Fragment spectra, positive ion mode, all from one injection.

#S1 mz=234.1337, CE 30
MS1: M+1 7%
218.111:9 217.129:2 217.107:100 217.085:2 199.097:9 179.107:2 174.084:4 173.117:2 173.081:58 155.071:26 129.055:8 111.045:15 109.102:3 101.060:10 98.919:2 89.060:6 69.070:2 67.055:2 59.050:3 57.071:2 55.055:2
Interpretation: Ion formula C10H20NO5+; adduct and structure open. Confidence 1.00. Eluted at 2720 s.
Annotated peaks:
217.107 C10H17O5+ (NH3 lost)
199.097 C10H15O4+ (H2O + NH3 lost)
173.081 C8H13O4+ (C2H7NO lost)
155.071 C8H11O3+ (C2H9NO2 lost)
129.055 C6H9O3+
111.045 C6H7O2+
101.060 C5H9O2+
89.060 C4H9O2+

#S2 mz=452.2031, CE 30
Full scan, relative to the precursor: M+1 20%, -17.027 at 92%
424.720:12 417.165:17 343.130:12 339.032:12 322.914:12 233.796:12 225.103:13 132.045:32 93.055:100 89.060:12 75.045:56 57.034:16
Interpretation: C21H30N3O8+; most likely C21H26N2O8 as [M+NH4]+. No structure assigned. Confidence 0.92. Eluted at 2721 s.
Annotated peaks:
343.130 C18H19N2O5+
225.103 C14H13N2O+
132.045 C8H6NO+
93.055 C3H9O3+
89.060 C4H9O2+
75.045 C3H7O2+
57.034 C3H5O+
Possible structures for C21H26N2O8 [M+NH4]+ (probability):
O=C(Nc1ccc(Cc2ccc(NC(=O)OCC(O)CO)cc2)cc1)OCC(O)CO (in silico) 0.21
O=C(Nc1ccc(Cc2ccc(NC(=O)OC(CO)CO)cc2)cc1)OC(CO)CO 0.06
none of these 0.73

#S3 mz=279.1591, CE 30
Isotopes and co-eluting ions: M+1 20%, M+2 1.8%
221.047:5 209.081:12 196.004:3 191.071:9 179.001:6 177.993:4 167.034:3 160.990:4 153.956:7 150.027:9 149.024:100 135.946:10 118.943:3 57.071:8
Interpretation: C16H23O4+; most likely C16H22O4 as [M+H]+. No structure assigned. Confidence 1.00. Eluted at 2722 s.
Annotated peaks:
209.081 C11H13O4+ (C5H10 lost)
191.071 C11H11O3+ (C5H12O lost)
149.024 C8H5O3+
57.071 C4H9+
Possible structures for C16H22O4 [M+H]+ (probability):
Dibutyl phthalate, CCCCOC(=O)c1ccccc1C(=O)OCCCC 0.30
Diisobutyl phthalate, CC(C)COC(=O)c1ccccc1C(=O)OCC(C)C 0.09
none of these 0.61

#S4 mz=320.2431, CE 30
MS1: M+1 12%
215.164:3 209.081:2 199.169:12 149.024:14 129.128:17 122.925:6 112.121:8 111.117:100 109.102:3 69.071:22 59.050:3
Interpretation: C16H34NO5+; most likely C16H30O5 as [M+NH4]+. No structure assigned. Confidence 0.96. Eluted at 2730 s.
Annotated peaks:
199.169 C12H23O2+
129.128 C8H17O+
111.117 C8H15+
69.071 C5H9+

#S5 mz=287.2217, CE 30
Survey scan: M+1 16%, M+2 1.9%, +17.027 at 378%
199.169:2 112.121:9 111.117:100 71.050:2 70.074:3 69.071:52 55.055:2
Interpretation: [M+H]+, C16H30O4, CC(C)C(=O)OCC(C)(C)C(OC(=O)C(C)C)C(C)C, 2,2,4-Trimethyl-1,3-pentadienol diisobutyrate [level 2]. Eluted at 2733 s.
Annotated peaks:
111.117 C8H15+
71.050 C4H7O+ (*C(=O)C(C)C)
69.071 C5H9+
55.055 C4H7+

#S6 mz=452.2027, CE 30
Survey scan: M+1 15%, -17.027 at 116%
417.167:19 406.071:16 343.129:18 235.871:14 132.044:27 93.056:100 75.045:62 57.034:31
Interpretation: C21H30N3O8+; most likely C21H26N2O8 as [M+NH4]+. No structure assigned. Confidence 0.93. Eluted at 2737 s.
Annotated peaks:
417.167 C21H25N2O7+ (H2O + NH3 lost)
343.129 C18H19N2O5+
132.044 C8H6NO+
93.056 C3H9O3+
75.045 C3H7O2+
57.034 C3H5O+
Possible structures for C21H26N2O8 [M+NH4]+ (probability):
O=C(Nc1ccc(Cc2ccc(NC(=O)OCC(O)CO)cc2)cc1)OCC(O)CO (in silico) 0.21
O=C(Nc1ccc(Cc2ccc(NC(=O)OC(CO)CO)cc2)cc1)OC(CO)CO 0.06
none of these 0.73

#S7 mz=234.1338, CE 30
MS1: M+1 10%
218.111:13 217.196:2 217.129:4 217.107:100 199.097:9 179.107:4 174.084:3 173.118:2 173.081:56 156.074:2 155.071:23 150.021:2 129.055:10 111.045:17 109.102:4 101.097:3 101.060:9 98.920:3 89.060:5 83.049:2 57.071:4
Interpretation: Ion formula C10H20NO5+; adduct and structure open. Confidence 1.00. Eluted at 2738 s.
Annotated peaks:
217.107 C10H17O5+ (NH3 lost)
199.097 C10H15O4+ (H2O + NH3 lost)
173.081 C8H13O4+ (C2H7NO lost)
155.071 C8H11O3+ (C2H9NO2 lost)
129.055 C6H9O3+
111.045 C6H7O2+
101.060 C5H9O2+
89.060 C4H9O2+

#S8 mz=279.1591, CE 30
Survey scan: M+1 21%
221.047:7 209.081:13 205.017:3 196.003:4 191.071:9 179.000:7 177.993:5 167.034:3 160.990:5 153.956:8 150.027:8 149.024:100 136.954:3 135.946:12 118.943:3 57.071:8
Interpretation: C16H23O4+; most likely C16H22O4 as [M+H]+. No structure assigned. Confidence 1.00. Eluted at 2739 s.
Annotated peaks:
209.081 C11H13O4+ (C5H10 lost)
191.071 C11H11O3+ (C5H12O lost)
149.024 C8H5O3+
57.071 C4H9+
Possible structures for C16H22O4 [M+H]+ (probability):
Dibutyl phthalate, CCCCOC(=O)c1ccccc1C(=O)OCCCC 0.30
Diisobutyl phthalate, CC(C)COC(=O)c1ccccc1C(=O)OCC(C)C 0.09
none of these 0.61

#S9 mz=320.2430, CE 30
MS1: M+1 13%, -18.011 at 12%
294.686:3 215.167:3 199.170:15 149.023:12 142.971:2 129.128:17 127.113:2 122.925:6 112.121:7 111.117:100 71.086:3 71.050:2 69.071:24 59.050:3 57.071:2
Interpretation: C16H34NO5+; most likely C16H30O5 as [M+NH4]+. No structure assigned. Confidence 0.95. Eluted at 2747 s.
Annotated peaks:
199.170 C12H23O2+
129.128 C8H17O+
111.117 C8H15+
69.071 C5H9+

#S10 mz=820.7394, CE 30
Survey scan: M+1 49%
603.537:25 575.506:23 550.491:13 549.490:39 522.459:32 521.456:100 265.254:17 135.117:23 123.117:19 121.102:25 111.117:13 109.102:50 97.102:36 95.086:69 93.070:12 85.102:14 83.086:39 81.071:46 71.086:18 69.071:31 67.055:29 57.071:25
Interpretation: [M+NH4]+ of TG 48:2, C51H94O6 (rule-based lipid annotation). Eluted at 2749 s.
Annotated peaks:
603.537 C39H71O4+
575.506 C37H67O4+
549.490 C35H65O4+
521.456 C33H61O4+
265.254 C18H33O+
135.117 C10H15+
123.117 C9H15+
121.102 C9H13+
111.117 C8H15+
109.102 C8H13+
97.102 C7H13+
95.086 C7H11+
93.070 C7H9+
85.102 C6H13+
83.086 C6H11+
81.071 C6H9+
71.086 C5H11+
69.071 C5H9+
67.055 C5H7+
57.071 C4H9+

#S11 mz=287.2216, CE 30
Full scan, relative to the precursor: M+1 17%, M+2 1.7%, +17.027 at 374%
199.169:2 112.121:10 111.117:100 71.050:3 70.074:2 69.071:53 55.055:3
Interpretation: 2,2,4-Trimethyl-1,3-pentadienol diisobutyrate, C16H30O4, [M+H]+, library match (level 2). SMILES CC(C)C(=O)OCC(C)(C)C(OC(=O)C(C)C)C(C)C. Eluted at 2751 s.
Annotated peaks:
111.117 C8H15+
71.050 C4H7O+ (*C(=O)C(C)C)
69.071 C5H9+
55.055 C4H7+

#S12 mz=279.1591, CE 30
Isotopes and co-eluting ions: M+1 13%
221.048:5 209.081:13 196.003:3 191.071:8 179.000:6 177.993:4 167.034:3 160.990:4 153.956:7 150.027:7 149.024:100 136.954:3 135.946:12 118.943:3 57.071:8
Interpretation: C16H23O4+; most likely C16H22O4 as [M+H]+. No structure assigned. Likely class: Benzene and substituted derivatives. Confidence 1.00. Eluted at 2756 s.
Annotated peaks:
209.081 C11H13O4+ (C5H10 lost)
191.071 C11H11O3+ (C5H12O lost)
149.024 C8H5O3+
57.071 C4H9+
Possible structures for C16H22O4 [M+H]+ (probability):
Dibutyl phthalate, CCCCOC(=O)c1ccccc1C(=O)OCCCC 0.30
Diisobutyl phthalate, CC(C)COC(=O)c1ccccc1C(=O)OCC(C)C 0.09
none of these 0.61

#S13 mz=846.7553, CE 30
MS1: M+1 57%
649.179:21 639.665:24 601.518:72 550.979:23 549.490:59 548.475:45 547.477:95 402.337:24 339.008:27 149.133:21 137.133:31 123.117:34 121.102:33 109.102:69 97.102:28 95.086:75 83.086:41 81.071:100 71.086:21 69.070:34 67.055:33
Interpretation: [M+NH4]+ of TG 50:3, C53H96O6 (rule-based lipid annotation). Eluted at 2757 s.
Annotated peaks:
549.490 C35H65O4+
149.133 C11H17+
137.133 C10H17+
123.117 C9H15+
121.102 C9H13+
109.102 C8H13+
97.102 C7H13+
95.086 C7H11+
83.086 C6H11+
81.071 C6H9+
71.086 C5H11+
69.070 C5H9+
67.055 C5H7+

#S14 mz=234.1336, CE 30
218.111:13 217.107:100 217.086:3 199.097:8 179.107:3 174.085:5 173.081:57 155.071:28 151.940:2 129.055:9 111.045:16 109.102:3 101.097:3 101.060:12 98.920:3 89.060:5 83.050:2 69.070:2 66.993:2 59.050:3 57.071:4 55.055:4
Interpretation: Ion formula C10H20NO5+; adduct and structure open. Confidence 1.00. Eluted at 2763 s.
Annotated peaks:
217.107 C10H17O5+ (NH3 lost)
199.097 C10H15O4+ (H2O + NH3 lost)
173.081 C8H13O4+ (C2H7NO lost)
155.071 C8H11O3+ (C2H9NO2 lost)
129.055 C6H9O3+
111.045 C6H7O2+
101.060 C5H9O2+
89.060 C4H9O2+

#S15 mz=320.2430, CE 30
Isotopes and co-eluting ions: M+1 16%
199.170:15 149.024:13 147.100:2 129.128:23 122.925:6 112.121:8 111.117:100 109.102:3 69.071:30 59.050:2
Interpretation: C16H34NO5+; most likely C16H30O5 as [M+NH4]+. No structure assigned. Confidence 0.96. Eluted at 2765 s.
Annotated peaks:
199.170 C12H23O2+
129.128 C8H17O+
111.117 C8H15+
69.071 C5H9+

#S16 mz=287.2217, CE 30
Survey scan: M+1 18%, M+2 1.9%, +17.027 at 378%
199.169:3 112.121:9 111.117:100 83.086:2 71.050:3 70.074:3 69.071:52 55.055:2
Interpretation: C16H30O4, seen as [M+H]+. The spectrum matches 2,2,4-Trimethyl-1,3-pentadienol diisobutyrate, CC(C)C(=O)OCC(C)(C)C(OC(=O)C(C)C)C(C)C (MSI level 2). A positional isomer or stereoisomer could give the same spectrum. Eluted at 2768 s.
Annotated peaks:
111.117 C8H15+
71.050 C4H7O+ (*C(=O)C(C)C)
69.071 C5H9+
55.055 C4H7+

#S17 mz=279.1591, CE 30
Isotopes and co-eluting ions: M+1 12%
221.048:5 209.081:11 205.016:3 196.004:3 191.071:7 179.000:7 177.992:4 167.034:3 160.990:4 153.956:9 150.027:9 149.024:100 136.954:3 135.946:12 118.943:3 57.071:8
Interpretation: C16H23O4+; most likely C16H22O4 as [M+H]+. No structure assigned. Likely class: Benzene and substituted derivatives. Confidence 1.00. Eluted at 2774 s.
Annotated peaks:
209.081 C11H13O4+ (C5H10 lost)
191.071 C11H11O3+ (C5H12O lost)
149.024 C8H5O3+
57.071 C4H9+
Possible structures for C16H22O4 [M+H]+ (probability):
Dibutyl phthalate, CCCCOC(=O)c1ccccc1C(=O)OCCCC 0.30
Diisobutyl phthalate, CC(C)COC(=O)c1ccccc1C(=O)OCC(C)C 0.09
none of these 0.61

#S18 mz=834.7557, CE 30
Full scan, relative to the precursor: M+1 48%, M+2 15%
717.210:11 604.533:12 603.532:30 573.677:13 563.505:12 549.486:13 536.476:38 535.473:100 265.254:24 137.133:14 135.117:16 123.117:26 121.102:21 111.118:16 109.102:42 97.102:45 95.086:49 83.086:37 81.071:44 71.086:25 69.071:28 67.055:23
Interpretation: C52H100NO6+; most likely C52H96O6 as [M+NH4]+. No structure assigned. Likely class: Glycerolipids. Confidence 0.93. Eluted at 2774 s.
Annotated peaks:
563.505 C36H67O4+
535.473 C34H63O4+
265.254 C18H33O+
137.133 C10H17+
135.117 C10H15+
123.117 C9H15+
121.102 C9H13+
111.118 C8H15+
109.102 C8H13+
97.102 C7H13+
95.086 C7H11+
83.086 C6H11+
81.071 C6H9+
71.086 C5H11+
69.071 C5H9+
67.055 C5H7+

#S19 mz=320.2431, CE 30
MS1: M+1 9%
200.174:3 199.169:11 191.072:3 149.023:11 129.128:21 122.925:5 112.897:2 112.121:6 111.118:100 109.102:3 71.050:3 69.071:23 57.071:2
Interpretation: C16H34NO5+; most likely C16H30O5 as [M+NH4]+. No structure assigned. Confidence 0.95. Eluted at 2781 s.
Annotated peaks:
199.169 C12H23O2+
129.128 C8H17O+
111.118 C8H15+
69.071 C5H9+

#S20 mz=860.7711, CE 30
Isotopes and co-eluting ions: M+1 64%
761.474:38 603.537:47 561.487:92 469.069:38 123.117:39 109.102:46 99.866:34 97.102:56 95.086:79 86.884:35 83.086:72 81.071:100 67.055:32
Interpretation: triacylglycerol; TG 51:3; C54H98O6; [M+NH4]+. Eluted at 2783 s.
Annotated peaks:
603.537 C39H71O4+
123.117 C9H15+
109.102 C8H13+
97.102 C7H13+
95.086 C7H11+
83.086 C6H11+
81.071 C6H9+
67.055 C5H7+

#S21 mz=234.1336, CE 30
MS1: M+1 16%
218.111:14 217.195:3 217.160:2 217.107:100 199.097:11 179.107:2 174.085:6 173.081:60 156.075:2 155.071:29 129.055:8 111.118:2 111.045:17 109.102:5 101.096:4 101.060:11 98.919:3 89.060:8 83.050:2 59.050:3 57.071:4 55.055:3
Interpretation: Ion formula C10H20NO5+; adduct and structure open. Confidence 1.00. Eluted at 2784 s.
Annotated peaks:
217.107 C10H17O5+ (NH3 lost)
199.097 C10H15O4+ (H2O + NH3 lost)
173.081 C8H13O4+ (C2H7NO lost)
155.071 C8H11O3+ (C2H9NO2 lost)
129.055 C6H9O3+
111.045 C6H7O2+
109.102 C8H13+
101.096 C6H13O+
101.060 C5H9O2+
89.060 C4H9O2+

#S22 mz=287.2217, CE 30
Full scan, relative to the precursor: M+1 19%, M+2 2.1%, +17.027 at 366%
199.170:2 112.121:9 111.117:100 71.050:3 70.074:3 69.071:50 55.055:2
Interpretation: [M+H]+, C16H30O4, C(OC(=O)C(C)C)(C(C)C)C(C)(C)COC(=O)C(C)C, 2,2,4-Trimethyl-1,3-pentadienol diisobutyrate [level 2]. Eluted at 2785 s.
Annotated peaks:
111.117 C8H15+
71.050 C4H7O+ (*C(=O)C(C)C)
69.071 C5H9+
55.055 C4H7+

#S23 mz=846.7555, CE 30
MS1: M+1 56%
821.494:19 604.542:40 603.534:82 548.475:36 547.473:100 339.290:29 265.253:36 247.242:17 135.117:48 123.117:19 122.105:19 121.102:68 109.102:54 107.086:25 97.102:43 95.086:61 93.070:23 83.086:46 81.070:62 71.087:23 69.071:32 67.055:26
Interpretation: Lipid: TG 50:3 (C53H96O6, [M+NH4]+). Eluted at 2791 s.
Annotated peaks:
547.473 C35H63O4+
339.290 C21H39O3+
265.253 C18H33O+
247.242 C18H31+
135.117 C10H15+
123.117 C9H15+
121.102 C9H13+
109.102 C8H13+
107.086 C8H11+
97.102 C7H13+
95.086 C7H11+
93.070 C7H9+
83.086 C6H11+
81.070 C6H9+
71.087 C5H11+
69.071 C5H9+
67.055 C5H7+

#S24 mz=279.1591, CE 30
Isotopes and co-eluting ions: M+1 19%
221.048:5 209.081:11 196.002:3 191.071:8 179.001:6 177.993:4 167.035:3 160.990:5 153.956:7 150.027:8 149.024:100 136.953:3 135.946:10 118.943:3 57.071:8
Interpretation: C16H23O4+; most likely C16H22O4 as [M+H]+. No structure assigned. Likely class: Benzene and substituted derivatives. Confidence 1.00. Eluted at 2791 s.
Annotated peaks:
209.081 C11H13O4+ (C5H10 lost)
191.071 C11H11O3+ (C5H12O lost)
149.024 C8H5O3+
57.071 C4H9+
Possible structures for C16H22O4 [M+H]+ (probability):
Dibutyl phthalate, CCCCOC(=O)c1ccccc1C(=O)OCCCC 0.30
Diisobutyl phthalate, CC(C)COC(=O)c1ccccc1C(=O)OCC(C)C 0.09
none of these 0.61

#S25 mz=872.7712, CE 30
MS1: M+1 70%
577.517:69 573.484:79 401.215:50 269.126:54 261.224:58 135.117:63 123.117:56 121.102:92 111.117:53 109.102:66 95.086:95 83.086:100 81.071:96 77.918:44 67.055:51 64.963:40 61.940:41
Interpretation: Ion formula C55H102NO6+; adduct and structure open. Confidence 1.00. Eluted at 2797 s.
Annotated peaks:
269.126 C13H19NO5+•
135.117 C10H15+
123.117 C9H15+
121.102 C9H13+
111.117 C8H15+
109.102 C8H13+
95.086 C7H11+
83.086 C6H11+
81.071 C6H9+
67.055 C5H7+

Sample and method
Organism listed for the study: Reticulitermes speratus
Instrument: Q Exactive
Run details: isolate: SMC_MT548; tissue: Soldier midgut content; organism: Reticulitermes speratus
